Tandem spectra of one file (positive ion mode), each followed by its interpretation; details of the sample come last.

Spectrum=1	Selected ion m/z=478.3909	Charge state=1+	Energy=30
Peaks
1) 88.1124 ... 100 <C5H14N+>
2) 71.0857 ... 3
Call: Ion formula C29H52NO4+; adduct and structure open. Estimated probability 0.93. RT 358 s.

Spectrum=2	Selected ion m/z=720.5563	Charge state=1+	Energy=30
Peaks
1) 579.5369 ... 100 <C37H71O4+>
2) 71.0858 ... 14 <C5H11+>
3) 95.0859 ... 14 <C7H11+>
4) 85.1015 ... 11 <C6H13+>
5) 81.0702 ... 9 <C6H9+>
6) 109.1016 ... 9 <C8H13+>
7) 83.0858 ... 7 <C6H11+>
8) 97.1016 ... 7 <C7H13+>
9) 253.2537 ... 7 <C17H33O+>
10) 296.2959 ... 6 <C19H38NO+>
11) 123.1172 ... 5 <C9H15+>
12) 327.2903 ... 4
13) 111.1171 ... 2
14) 137.1330 ... 2
Call: PE 34:0, C39H78NO8P, [M+H]+; phosphatidylethanolamine by its class-specific fragments. RT 383 s.

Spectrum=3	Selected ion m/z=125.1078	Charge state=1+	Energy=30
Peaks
1) 125.1077 ... 100 <precursor>
2) 96.0686 ... 13
3) 83.0607 ... 3 <C4H7N2+ (C3H6 lost)>
Call: Ion formula C7H13N2+; adduct and structure open. Estimated probability 1.00. RT 650 s.

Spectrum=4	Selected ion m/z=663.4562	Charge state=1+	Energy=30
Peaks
1) 495.2672 ... 100 <C30H40O4P+>
2) 439.2045 ... 66 <C26H32O4P+>
3) 551.3300 ... 50 <C34H48O4P+>
4) 607.3929 ... 42 <C38H56O4P+ (C4H8 lost)>
5) 383.1418 ... 39 <C22H24O4P+>
6) 663.4562 ... 15 <precursor>
7) 327.0792 ... 13
Call: [M+H]+ of Tris(2,4-di-tert-butylphenyl)phosphate (C42H63O4P); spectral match. CC(C)(C)c1ccc(OP(=O)(Oc2ccc(C(C)(C)C)cc2C(C)(C)C)Oc2ccc(C(C)(C)C)cc2C(C)(C)C)c(C(C)(C)C)c1. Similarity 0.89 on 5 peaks. RT 363 s.

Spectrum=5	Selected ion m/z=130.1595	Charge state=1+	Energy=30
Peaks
1) 130.1595 ... 100 <precursor>
2) 88.1124 ... 78 <C5H14N+ (C3H6 lost)>
3) 74.0966 ... 3 <C4H12N+ (C4H8 lost)>
4) 86.0968 ... 2
Call: Ion formula C8H20N+; adduct and structure open. Estimated probability 1.00. RT 328 s.

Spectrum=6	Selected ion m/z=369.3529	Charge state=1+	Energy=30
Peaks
1) 369.3526 ... 100 <precursor>
2) 161.1327 ... 31 <C12H17+>
3) 147.1174 ... 30 <C11H15+>
4) 95.0859 ... 21 <C7H11+>
5) 135.1173 ... 19 <C10H15+>
6) 81.0703 ... 17 <C6H9+>
7) 109.1015 ... 16 <C8H13+>
8) 175.1488 ... 12 <C13H19+>
9) 149.1331 ... 10 <C11H17+>
10) 133.1016 ... 9 <C10H13+>
11) 107.0859 ... 5 <C8H11+>
12) 189.1640 ... 5 <C14H21+>
13) 119.0860 ... 5 <C9H11+>
14) 123.1176 ... 5 <C9H15+>
15) 83.0856 ... 5 <C6H11+>
16) 215.1804 ... 4 <C16H23+>
17) 243.2115 ... 4 <C18H27+>
18) 105.0703 ... 4 <C8H9+>
19) 257.2281 ... 4 <C19H29+>
20) 71.0856 ... 4 <C5H11+>
21) 121.1013 ... 4 <C9H13+>
22) 163.1491 ... 3 <C12H19+>
Call: Ion formula C27H45+; adduct and structure open. Class: Steroids and steroid derivatives. Estimated probability 1.00. RT 644 s.

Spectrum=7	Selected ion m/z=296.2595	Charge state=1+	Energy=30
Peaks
1) 279.2327 ... 100 <C18H31O2+ (NH3 lost)>
2) 296.2584 ... 50 <precursor>
3) 127.1123 ... 32 <C8H15O+>
4) 81.0701 ... 30 <C6H9+>
5) 135.1169 ... 26 <C10H15+>
6) 109.1013 ... 25 <C8H13+>
7) 95.0856 ... 24 <C7H11+>
8) 261.2221 ... 24 <C18H29O+ (H2O + NH3 lost)>
9) 153.1279 ... 22 <C10H17O+>
10) 90.9771 ... 21
11) 141.1281 ... 14 <C9H17O+>
12) 233.2272 ... 13 <C17H29+ (CH5NO2 lost)>
13) 121.1014 ... 9 <C9H13+>
14) 243.2119 ... 9 <C18H27+ (2 H2O + NH3 lost)>
15) 71.0857 ... 9 <C5H11+>
16) 83.0855 ... 9 <C6H11+>
17) 169.1216 ... 8
18) 107.0860 ... 8 <C8H11+>
19) 123.1172 ... 7 <C9H15+>
20) 93.0702 ... 7 <C7H9+>
21) 80.9482 ... 6
22) 111.1176 ... 5 <C8H15+>
Call: Ion formula C18H34NO2+; adduct and structure open. Estimated probability 0.98. RT 484 s.

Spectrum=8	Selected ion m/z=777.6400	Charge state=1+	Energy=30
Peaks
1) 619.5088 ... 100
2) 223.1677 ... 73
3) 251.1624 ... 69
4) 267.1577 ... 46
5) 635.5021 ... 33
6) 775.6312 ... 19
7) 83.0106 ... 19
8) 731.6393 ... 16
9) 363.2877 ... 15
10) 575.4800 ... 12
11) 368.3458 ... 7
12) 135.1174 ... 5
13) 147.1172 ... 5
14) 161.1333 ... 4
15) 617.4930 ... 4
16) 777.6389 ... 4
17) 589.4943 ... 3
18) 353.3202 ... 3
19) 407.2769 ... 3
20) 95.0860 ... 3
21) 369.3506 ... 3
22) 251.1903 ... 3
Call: No annotation. RT 637 s.

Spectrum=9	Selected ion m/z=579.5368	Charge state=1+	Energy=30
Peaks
1) 579.5366 ... 100 <precursor>
2) 71.0858 ... 22 <C5H11+>
3) 95.0858 ... 21 <C7H11+>
4) 85.1015 ... 16 <C6H13+>
5) 81.0701 ... 14 <C6H9+>
6) 109.1015 ... 12 <C8H13+>
7) 83.0858 ... 10 <C6H11+>
8) 253.2532 ... 9 <C17H33O+>
9) 97.1015 ... 9 <C7H13+>
10) 123.1172 ... 6 <C9H15+>
11) 137.1329 ... 3 <C10H17+>
12) 111.1175 ... 3 <C8H15+>
13) 99.1170 ... 1 <C7H15+>
14) 144.8777 ... 1
15) 235.2424 ... 1
16) 151.1486 ... 1
17) 144.8900 ... 1
18) 165.1643 ... 1
Call: Ion formula C37H71O4+; adduct and structure open. Class: Glycerolipids. Estimated probability 0.99. RT 332 s.

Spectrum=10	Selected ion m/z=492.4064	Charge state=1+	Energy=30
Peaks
1) 102.1281 ... 100
2) 85.1015 ... 9 <C6H13+>
Call: Ion formula probably C30H54NO4+. Estimated probability 0.81. RT 296 s.

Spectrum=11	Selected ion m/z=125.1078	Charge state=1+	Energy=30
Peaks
1) 125.1077 ... 100 <precursor>
2) 96.0683 ... 13
3) 83.0606 ... 2 <C4H7N2+ (C3H6 lost)>
4) 82.0522 ... 1
Call: Ion formula C7H13N2+; adduct and structure open. Estimated probability 0.99. RT 525 s.

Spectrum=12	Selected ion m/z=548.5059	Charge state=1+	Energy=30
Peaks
1) 107.0495 ... 100 <C7H7O+>
2) 149.0603 ... 85 <C9H9O2+>
3) 167.0708 ... 37 <C9H11O3+>
4) 419.3534 ... 27 <C27H47O3+>
5) 163.1125 ... 12 <C11H15O+>
6) 71.0858 ... 5 <C5H11+>
7) 219.1761 ... 4
8) 85.1016 ... 4
9) 205.1231 ... 3
10) 121.0651 ... 3
11) 475.4133 ... 3
Call: Ion formula C35H66NO3+; adduct and structure open. Estimated probability 0.99. RT 414 s.

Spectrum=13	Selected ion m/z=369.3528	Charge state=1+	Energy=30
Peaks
1) 369.3529 ... 100 <precursor>
2) 147.1173 ... 36 <C11H15+>
3) 161.1330 ... 31 <C12H17+>
4) 135.1172 ... 25 <C10H15+>
5) 109.1016 ... 23 <C8H13+>
6) 95.0859 ... 21 <C7H11+>
7) 81.0702 ... 19 <C6H9+>
8) 175.1488 ... 14 <C13H19+>
9) 83.0858 ... 11 <C6H11+>
10) 149.1328 ... 11 <C11H17+>
11) 215.1798 ... 10 <C16H23+>
12) 123.1171 ... 9 <C9H15+>
13) 121.1012 ... 8 <C9H13+>
14) 243.2119 ... 8 <C18H27+>
15) 133.1016 ... 8 <C10H13+>
16) 97.1016 ... 8 <C7H13+>
17) 105.0702 ... 8 <C8H9+>
18) 107.0857 ... 7 <C8H11+>
19) 189.1649 ... 7 <C14H21+>
20) 119.0859 ... 7 <C9H11+>
21) 259.2429 ... 7 <C19H31+>
22) 93.0700 ... 6 <C7H9+>
Call: Ion formula C27H45+; adduct and structure open. Class: Steroids and steroid derivatives. Estimated probability 1.00. RT 471 s.

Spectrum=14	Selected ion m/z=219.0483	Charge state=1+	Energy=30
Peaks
1) 219.0484 ... 100 <precursor>
2) 141.0009 ... 90 <C6H5O2S+ from *S(=O)(=O)c1ccccc1>
3) 95.0495 ... 64 <C6H7O+>
4) 82.9452 ... 47
5) 105.0454 ... 17
6) 90.9767 ... 11
7) 77.0392 ... 7 <C6H5+ phenyl>
Call: C12H10O2S, seen as [M+H]+; assigned to Diphenylsulfone, O=S(=O)(c1ccccc1)c1ccccc1. Estimated probability 0.91. RT 323 s.
Candidates for C12H10O2S [M+H]+, with the chance of each: 0.91 Diphenylsulfone, O=S(=O)(c1ccccc1)c1ccccc1 | 0.09 none of these

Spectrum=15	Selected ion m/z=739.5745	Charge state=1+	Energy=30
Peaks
1) 556.5082 ... 100 <C35H67NNaO2+>
2) 680.5012 ... 77 <C37H72NNaO6P+ (C3H9N lost)>
3) 739.5750 ... 56 <precursor>
4) 86.0967 ... 30 <C5H12N+>
5) 146.9822 ... 28 <C2H5NaO4P+>
6) 516.5173 ... 4
7) 71.0725 ... 3
8) 294.2799 ... 2
Call: C40H81N2NaO6P+; most likely C40H81N2O6P as [M+Na]+. No structure assigned. Class: Sphingolipids. Estimated probability 0.98. RT 309 s.

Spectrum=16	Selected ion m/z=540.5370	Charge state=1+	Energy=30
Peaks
1) 540.5366 ... 100 <precursor>
2) 256.2643 ... 39 <C16H34NO+>
3) 311.2953 ... 36 <C20H39O2+>
4) 284.2960 ... 16 <C18H38NO+>
5) 283.2648 ... 13 <C18H35O2+>
6) 88.0758 ... 6 <C4H10NO+>
7) 102.0917 ... 4 <C5H12NO+>
8) 274.2756 ... 2 <C16H36NO2+>
9) 256.2946 ... 2
10) 302.3046 ... 1
11) 70.0656 ... 1
12) 328.9276 ... 1
13) 159.1715 ... 1
Call: Ion formula C34H70NO3+; adduct and structure open. Estimated probability 0.99. RT 331 s.

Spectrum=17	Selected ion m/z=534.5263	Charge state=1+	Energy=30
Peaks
1) 264.2694 ... 100 <C18H34N+>
2) 282.2800 ... 12 <C18H36NO+>
3) 252.2695 ... 10 <C17H34N+>
4) 534.5257 ... 10 <precursor>
5) 516.5152 ... 3
6) 82.0653 ... 3
Call: Fragments are those of a ceramide. Mass fits Cer 18:1;O2/17:0, C35H69NO3, as [M+H-H2O]+. RT 363 s.

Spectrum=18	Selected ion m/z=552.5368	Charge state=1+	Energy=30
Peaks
1) 264.2695 ... 100 <C18H34N+>
2) 496.2706 ... 88
3) 440.2079 ... 48
4) 384.1452 ... 32
5) 328.0827 ... 21
6) 327.0790 ... 20
7) 383.1420 ... 16
8) 439.2045 ... 16
9) 534.5258 ... 13 <C35H68NO2+ (H2O lost)>
10) 282.2801 ... 12 <C18H36NO+>
11) 495.2666 ... 12
12) 252.2698 ... 9 <C17H34N+>
13) 516.5156 ... 3
14) 82.0654 ... 3
Call: Cer 18:1;O2/17:0, C35H69NO3, [M+H]+; ceramide by its class-specific fragments. RT 364 s.

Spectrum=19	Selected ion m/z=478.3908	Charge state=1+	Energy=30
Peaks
1) 88.1124 ... 100 <C5H14N+>
2) 71.0857 ... 3
Call: Ion formula C29H52NO4+; adduct and structure open. Class: Steroids and steroid derivatives. Estimated probability 0.90. RT 296 s.

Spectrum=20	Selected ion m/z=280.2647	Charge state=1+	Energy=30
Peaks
1) 263.2371 ... 100 <C18H31O+ (NH3 lost)>
2) 150.0271 ... 88
3) 280.2658 ... 87 <precursor>
4) 245.2276 ... 84 <C18H29+ (H2O + NH3 lost)>
5) 149.0239 ... 83
6) 81.0699 ... 70 <C6H9+>
7) 95.0858 ... 66 <C7H11+>
8) 109.1016 ... 56 <C8H13+>
9) 83.0856 ... 46 <C6H11+>
10) 97.1014 ... 43 <C7H13+>
11) 133.1014 ... 18 <C10H13+>
12) 123.1167 ... 16 <C9H15+>
13) 107.0856 ... 14 <C8H11+>
14) 119.0858 ... 14 <C9H11+>
15) 82.9451 ... 13
16) 179.1802 ... 13 <C13H23+>
17) 111.1164 ... 12 <C8H15+>
18) 135.1171 ... 12 <C10H15+>
19) 149.1329 ... 11 <C11H17+>
20) 189.1631 ... 11
21) 151.8697 ... 10
22) 163.1489 ... 10 <C12H19+>
Call: Ion formula C18H34NO+; adduct and structure open. Estimated probability 0.97. RT 649 s.

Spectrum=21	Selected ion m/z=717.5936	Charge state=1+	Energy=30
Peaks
1) 184.0740 ... 100 <C5H15NO4P+>
2) 86.0965 ... 7 <C5H12N+>
3) 125.0000 ... 4 <C2H6O4P+>
Call: [M+H]+ of SM 35:1;O2, C40H81N2O6P. Estimated probability 0.97. RT 283 s.

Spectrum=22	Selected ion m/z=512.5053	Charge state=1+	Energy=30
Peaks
1) 512.5051 ... 100 <precursor>
2) 256.2642 ... 53 <C16H34NO+>
3) 283.2644 ... 47 <C18H35O2+>
4) 88.0761 ... 7 <C4H10NO+>
5) 311.2950 ... 4 <C20H39O2+>
6) 228.2330 ... 4 <C14H30NO+>
7) 274.2766 ... 3
8) 102.0914 ... 2 <C5H12NO+>
9) 337.1797 ... 2
10) 342.4206 ... 2
Call: Ion formula C32H66NO3+; adduct and structure open. Estimated probability 0.99. RT 287 s.

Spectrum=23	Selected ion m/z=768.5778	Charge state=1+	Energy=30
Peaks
1) 579.5367 ... 100 <C37H71O4+>
2) 95.0858 ... 12 <C7H11+>
3) 71.0858 ... 12 <C5H11+>
4) 81.0701 ... 8 <C6H9+>
5) 109.1017 ... 8 <C8H13+>
6) 85.1014 ... 7 <C6H13+>
7) 97.1016 ... 6 <C7H13+>
8) 83.0858 ... 6 <C6H11+>
9) 327.2911 ... 6 <C20H39O3+>
10) 253.2538 ... 5 <C17H33O+>
11) 123.1171 ... 3
Call: Lipid: PG 34:0 (C40H79O10P, [M+NH4]+). RT 332 s.

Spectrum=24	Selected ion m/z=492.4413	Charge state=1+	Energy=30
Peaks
1) 102.1281 ... 100
2) 107.0495 ... 40 <C7H7O+>
3) 149.0603 ... 23 <C9H9O2+>
4) 85.1014 ... 13 <C6H13+>
5) 167.0709 ... 6 <C9H11O3+>
6) 163.1122 ... 4
7) 149.0234 ... 3
Call: Ion formula C31H58NO3+; adduct and structure open. Estimated probability 0.94. RT 332 s.

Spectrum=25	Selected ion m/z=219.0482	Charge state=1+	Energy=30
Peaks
1) 219.0481 ... 100 <precursor>
2) 141.0009 ... 97 <C6H5O2S+ from *S(=O)(=O)c1ccccc1>
3) 95.0494 ... 70 <C6H7O+>
4) 82.9451 ... 58
5) 105.0450 ... 21
6) 90.9770 ... 21
7) 89.0598 ... 3
8) 77.0387 ... 3
Call: C12H10O2S, seen as [M+H]+; assigned to Diphenylsulfone, O=S(=O)(c1ccccc1)c1ccccc1. Estimated probability 0.91. RT 355 s.
Candidates for C12H10O2S [M+H]+, with the chance of each: 0.91 Diphenylsulfone, O=S(=O)(c1ccccc1)c1ccccc1 | 0.09 none of these

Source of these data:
Species: Homo sapiens
Mass spectrometer: Thermo Q Exactive Plus Orbitrap
Study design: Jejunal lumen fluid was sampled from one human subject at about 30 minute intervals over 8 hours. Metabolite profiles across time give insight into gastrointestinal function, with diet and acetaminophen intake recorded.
Time: time point 2
Material: jejunum lumen supernatant
Method: CSH, positive mode
This injection: factor: Time point 2
Study: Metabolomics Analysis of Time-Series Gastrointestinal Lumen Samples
